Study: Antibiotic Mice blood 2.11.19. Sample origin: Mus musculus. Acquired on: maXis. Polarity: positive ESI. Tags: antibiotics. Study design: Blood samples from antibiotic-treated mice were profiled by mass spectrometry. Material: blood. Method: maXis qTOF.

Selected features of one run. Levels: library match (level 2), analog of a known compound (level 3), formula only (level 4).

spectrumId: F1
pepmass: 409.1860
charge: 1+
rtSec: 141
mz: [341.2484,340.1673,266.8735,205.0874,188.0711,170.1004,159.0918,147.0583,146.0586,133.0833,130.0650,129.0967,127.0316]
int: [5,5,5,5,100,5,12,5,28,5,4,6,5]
ann: [null,null,null,null,"C11H10NO2+",null,"C10H11N2+",null,null,null,"C9H8N+",null,null]
Call: Composition C22H25N4O4+; not identified further. Confidence 0.99.
Ranked candidates for C11H12N2O2 [2M+H]+: Tryptophan, NC(Cc1c[nH]c2ccccc12)C(=O)O: 0.30; not listed: 0.70

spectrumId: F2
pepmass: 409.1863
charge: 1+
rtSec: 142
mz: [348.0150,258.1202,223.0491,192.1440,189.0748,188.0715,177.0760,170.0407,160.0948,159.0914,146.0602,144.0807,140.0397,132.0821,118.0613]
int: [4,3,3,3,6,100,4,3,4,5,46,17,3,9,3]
ann: [null,null,null,null,null,"C11H10NO2+",null,null,null,"C10H11N2+","C9H8NO+","C10H10N+",null,null,null]
Call: Composition C22H25N4O4+; not identified further. Confidence 0.99.
Ranked candidates for C11H12N2O2 [2M+H]+: Tryptophan, NC(Cc1c[nH]c2ccccc12)C(=O)O: 0.30; not listed: 0.70

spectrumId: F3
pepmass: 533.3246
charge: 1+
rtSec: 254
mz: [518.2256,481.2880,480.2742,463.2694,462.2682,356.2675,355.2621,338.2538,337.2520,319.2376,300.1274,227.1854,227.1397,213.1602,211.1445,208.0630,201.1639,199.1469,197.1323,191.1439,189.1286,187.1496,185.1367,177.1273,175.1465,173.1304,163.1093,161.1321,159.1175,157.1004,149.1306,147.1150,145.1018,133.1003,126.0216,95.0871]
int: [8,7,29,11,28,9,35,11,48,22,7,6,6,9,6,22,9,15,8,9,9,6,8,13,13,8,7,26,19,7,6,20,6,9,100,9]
ann: [null,null,null,null,null,null,"C24H35O2+",null,null,"C19H31N2O2+",null,null,"C11H19N2O3+","C11H21N2O2+","C11H19N2O2+","C7H14NO4S+","C15H21+","C15H19+","C15H17+",null,"C13H17O+","C11H23S+","C11H21S+","C12H17O+","C13H19+",null,null,"C12H17+","C12H15+","C12H13+",null,null,"C11H13+","C10H13+","C2H8NO3S+",null]
Call: [M+NH4]+ of C26H45NO7S. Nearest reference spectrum taurohyocholic acid, C1CC(O)CC2C(O)C(O)C3C4CCC(C(C)CCC(=O)NCCS(=O)(=O)O)C4(C)CCC3C12C; the fit is partial, so an isomer is as likely. Alternative with the same formula: (((3a,4b,7a)-3,4,7-trihydroxy-24-oxocholan-24-yl)amino)ethanesulfonic acid (CC(CCC(=O)NCCS(=O)(=O)O)C1CCC2C3C(O)CC4C(O)C(O)CCC4(C)C3CCC12C).

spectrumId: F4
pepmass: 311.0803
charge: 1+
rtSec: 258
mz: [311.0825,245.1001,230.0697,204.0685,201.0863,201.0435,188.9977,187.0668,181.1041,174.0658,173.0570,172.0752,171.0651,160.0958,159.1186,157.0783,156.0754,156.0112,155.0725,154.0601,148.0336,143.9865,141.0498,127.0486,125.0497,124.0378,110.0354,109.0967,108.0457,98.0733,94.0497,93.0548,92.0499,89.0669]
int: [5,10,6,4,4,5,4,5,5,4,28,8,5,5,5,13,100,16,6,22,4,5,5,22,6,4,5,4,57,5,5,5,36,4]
ann: ["precursor",null,null,null,null,null,null,null,null,null,null,null,null,null,null,null,"C6H10N3O2+","C6H6NO2S+",null,"C6H8N3O2+",null,null,null,null,null,null,null,null,null,null,null,null,"C6H6N+",null]
Call: Formula C12H14N4O4S, ion [M+H]+. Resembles Sulfadimethoxine (COc1cc(NS(=O)(=O)c2ccc(N)cc2)nc(OC)n1) but not peak for peak; possibly an isomer. Ambiguous: Sulfadoxine (COc1ncnc(NS(=O)(=O)c2ccc(N)cc2)c1OC) fits too.

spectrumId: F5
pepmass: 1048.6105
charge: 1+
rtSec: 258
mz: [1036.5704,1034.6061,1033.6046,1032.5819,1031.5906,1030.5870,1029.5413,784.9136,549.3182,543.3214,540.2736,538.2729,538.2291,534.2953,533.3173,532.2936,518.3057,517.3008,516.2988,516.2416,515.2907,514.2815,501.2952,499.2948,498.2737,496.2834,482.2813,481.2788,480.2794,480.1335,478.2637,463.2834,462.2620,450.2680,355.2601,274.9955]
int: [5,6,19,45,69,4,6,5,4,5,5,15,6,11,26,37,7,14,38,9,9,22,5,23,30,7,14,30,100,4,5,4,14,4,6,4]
ann: [null,null,null,"C51H90N3O14S2+ (loss of CH4)","C52H91N2O14S2+ (loss of NH3)",null,null,null,null,null,null,null,null,null,null,null,null,null,null,null,null,null,null,null,null,null,null,null,null,null,null,null,null,null,null,null]
Call: Composition C52H94N3O14S2+; not identified further. Another ion of the same compound would help confirm this. Confidence 0.95.

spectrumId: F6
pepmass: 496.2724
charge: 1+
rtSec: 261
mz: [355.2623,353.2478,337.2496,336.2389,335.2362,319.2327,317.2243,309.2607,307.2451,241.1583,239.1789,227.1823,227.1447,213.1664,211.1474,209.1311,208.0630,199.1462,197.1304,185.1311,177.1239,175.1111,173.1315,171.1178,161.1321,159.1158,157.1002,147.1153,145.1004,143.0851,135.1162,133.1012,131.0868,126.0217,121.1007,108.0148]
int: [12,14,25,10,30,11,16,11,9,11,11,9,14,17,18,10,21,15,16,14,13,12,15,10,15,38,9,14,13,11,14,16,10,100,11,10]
ann: ["C24H35O2+",null,"C24H33O+",null,"C24H31O+",null,"C24H29+","C20H37S+",null,"C17H21O+","C18H23+","C14H27S+","C13H23OS+","C13H25S+","C16H19+","C16H17+","C7H14NO4S+","C15H19+","C15H17+","C14H17+",null,"C12H15O+","C13H17+","C13H15+","C12H17+","C12H15+","C12H13+","C11H15+","C11H13+","C11H11+","C10H15+","C10H13+",null,"C2H8NO3S+","C9H13+",null]
Call: Composition C26H42NO6S+; not identified further. Likely class: Steroids and steroid derivatives. Confidence 1.00.

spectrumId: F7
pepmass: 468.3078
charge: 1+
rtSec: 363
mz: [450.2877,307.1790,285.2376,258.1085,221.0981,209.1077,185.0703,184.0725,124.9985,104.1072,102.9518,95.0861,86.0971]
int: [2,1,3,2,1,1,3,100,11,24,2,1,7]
ann: [null,null,null,null,null,null,null,null,"C2H6O4P+","C5H14NO+",null,null,"C5H12N+"]
Call: lysophosphatidylcholine; LPC 14:0; C22H46NO7P; [M+H]+.

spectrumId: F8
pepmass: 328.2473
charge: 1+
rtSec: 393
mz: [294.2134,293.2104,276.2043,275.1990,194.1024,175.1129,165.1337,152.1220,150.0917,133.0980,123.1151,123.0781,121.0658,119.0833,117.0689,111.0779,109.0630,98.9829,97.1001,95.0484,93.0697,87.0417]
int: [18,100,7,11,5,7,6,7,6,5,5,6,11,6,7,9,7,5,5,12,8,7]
ann: [null,"C18H29O3+ (loss of H2O + NH3)",null,"C18H27O2+ (loss of 2 H2O + NH3)",null,"C12H15O+",null,null,"C9H12NO+",null,null,null,"C8H9O+",null,"C9H9+",null,null,null,"C7H13+","C6H7O+","C7H9+",null]
Call: Composition C18H34NO4+; not identified further. Confidence 0.96.

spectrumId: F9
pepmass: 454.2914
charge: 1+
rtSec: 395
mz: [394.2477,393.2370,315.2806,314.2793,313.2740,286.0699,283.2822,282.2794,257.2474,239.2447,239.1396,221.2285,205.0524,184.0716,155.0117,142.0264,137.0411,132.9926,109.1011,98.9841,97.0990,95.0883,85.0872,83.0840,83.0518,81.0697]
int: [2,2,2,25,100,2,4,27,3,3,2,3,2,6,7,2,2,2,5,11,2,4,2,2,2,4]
ann: [null,null,null,null,"C19H37O3+",null,null,"C18H36NO+",null,null,null,null,null,null,null,null,null,null,"C8H13+","H4O4P+",null,null,null,null,null,null]
Call: Composition C21H45NO7P+; not identified further. Likely class: Glycerophospholipids. Confidence 1.00.

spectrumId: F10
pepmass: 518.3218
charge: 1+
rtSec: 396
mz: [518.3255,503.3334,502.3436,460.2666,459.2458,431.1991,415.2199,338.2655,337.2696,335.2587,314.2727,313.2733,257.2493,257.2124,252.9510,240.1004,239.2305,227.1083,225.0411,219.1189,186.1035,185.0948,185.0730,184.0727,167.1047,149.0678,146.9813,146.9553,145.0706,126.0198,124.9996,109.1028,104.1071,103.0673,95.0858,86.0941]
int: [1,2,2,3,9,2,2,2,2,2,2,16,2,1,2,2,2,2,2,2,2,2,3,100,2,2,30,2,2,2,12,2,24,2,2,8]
ann: ["precursor",null,null,null,"C21H41NaO7P+ (loss of C3H9N)",null,null,null,null,null,null,"C19H37O3+",null,null,null,null,null,null,null,null,null,null,null,null,null,null,"C2H5NaO4P+",null,null,null,null,null,"C5H14NO+",null,null,null]
Call: Composition C24H50NNaO7P+; not identified further. Confidence 1.00.

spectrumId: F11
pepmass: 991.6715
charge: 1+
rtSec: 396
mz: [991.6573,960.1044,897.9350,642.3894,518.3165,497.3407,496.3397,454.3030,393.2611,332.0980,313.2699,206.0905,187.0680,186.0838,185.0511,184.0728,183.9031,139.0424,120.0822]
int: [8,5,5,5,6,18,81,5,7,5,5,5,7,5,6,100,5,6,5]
ann: [null,null,null,"C30H62NO9P2+",null,null,null,null,null,null,null,null,null,null,null,null,null,null,null]
Call: Composition C48H101N2O14P2+; not identified further. Confidence 0.98.

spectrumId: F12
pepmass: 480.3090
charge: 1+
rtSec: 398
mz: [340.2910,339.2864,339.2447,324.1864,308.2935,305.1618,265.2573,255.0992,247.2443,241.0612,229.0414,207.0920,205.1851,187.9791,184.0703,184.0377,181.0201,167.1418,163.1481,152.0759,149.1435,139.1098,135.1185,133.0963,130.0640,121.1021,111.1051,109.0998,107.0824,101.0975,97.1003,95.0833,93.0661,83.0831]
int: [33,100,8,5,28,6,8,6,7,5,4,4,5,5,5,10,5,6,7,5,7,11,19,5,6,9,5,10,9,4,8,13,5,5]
ann: [null,"C21H39O3+",null,null,"C20H38NO+",null,null,null,null,"C11H14O4P+",null,null,null,null,null,null,null,"C11H19O+","C12H19+",null,null,null,null,null,"C9H8N+","C9H13+",null,"C8H13+",null,null,"C7H13+",null,null,null]
Call: Composition C23H47NO7P+; not identified further. Likely class: Glycerophospholipids. Confidence 1.00.
